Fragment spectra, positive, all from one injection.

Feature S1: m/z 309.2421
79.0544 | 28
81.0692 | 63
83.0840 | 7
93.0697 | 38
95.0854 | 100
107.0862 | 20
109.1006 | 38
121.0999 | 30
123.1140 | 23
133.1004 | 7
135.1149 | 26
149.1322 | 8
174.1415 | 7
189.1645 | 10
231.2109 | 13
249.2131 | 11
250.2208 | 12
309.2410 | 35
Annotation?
Level 3: related to the [M+H-H2O]+ ion of Avocadene 2-acetate, C=CCCCCCCCCCCCC(O)CC(CO)OC(C)=O, with -H2 (-2.0157 Da). (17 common, 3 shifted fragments) Ion formula C19H33O3+. Treat the relationship as a lead only. It comes off at 349 s.

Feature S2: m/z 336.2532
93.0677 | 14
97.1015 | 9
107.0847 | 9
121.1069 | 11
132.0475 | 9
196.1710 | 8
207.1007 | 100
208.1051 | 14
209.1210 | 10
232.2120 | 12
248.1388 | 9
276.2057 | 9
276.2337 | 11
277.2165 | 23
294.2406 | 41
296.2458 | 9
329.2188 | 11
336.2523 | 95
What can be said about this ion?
Fragment formulas: 294.2406 C18H32NO2+, 277.2165 C18H29O2+, 207.1007 C12H15O3+, 97.1015 C7H13+. Composition C20H34NO3+; not identified further. Confidence 0.98. It comes off at 362 s.
Ranked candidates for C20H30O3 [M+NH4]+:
- Steviol, C=C1CC23CCC4C(C)(C(=O)O)CCCC4(C)C2CCC1(O)C3 0.16
- C=CC(C)=CCC1C(=C)CCC2C(C)(C(=O)O)CC(O)CC12C 0.03
- other 0.81

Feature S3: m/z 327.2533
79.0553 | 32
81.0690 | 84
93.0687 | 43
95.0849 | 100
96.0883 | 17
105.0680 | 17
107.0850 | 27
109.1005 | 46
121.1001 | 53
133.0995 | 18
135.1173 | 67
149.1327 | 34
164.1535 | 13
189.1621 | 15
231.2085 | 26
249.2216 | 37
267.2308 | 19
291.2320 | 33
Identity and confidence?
Fragments: 135.1173 C10H15+, 121.1001 C9H13+, 95.0849 C7H11+, 81.0690 C6H9+. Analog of Avocadene 2-acetate (C=CCCCCCCCCCCCC(O)CC(CO)OC(C)=O); mass difference -2.0157, -H2. (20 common, 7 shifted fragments) Formula C19H34O4, [M+H]+. Likely change: two fewer hydrogens (one more ring or double bond). Treat the relationship as a lead only. It comes off at 349 s.

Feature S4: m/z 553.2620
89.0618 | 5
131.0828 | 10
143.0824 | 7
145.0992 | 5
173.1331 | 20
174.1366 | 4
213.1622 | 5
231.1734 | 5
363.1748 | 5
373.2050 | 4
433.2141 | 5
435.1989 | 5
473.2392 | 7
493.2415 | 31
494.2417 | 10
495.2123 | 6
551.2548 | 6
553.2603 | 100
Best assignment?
Composition C26H42NaO11+; not identified further. Confidence 0.92. It comes off at 308 s.

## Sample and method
Species: Homo sapiens
Acquired on: maXis impact HD
Extract: 90% ethanol-water
Method: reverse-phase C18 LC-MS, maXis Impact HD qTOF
Material: stool (fecal swab)
Study: American Gut Phase 1 - Metabolomics
Keywords: human, stool, fecal, metabolome
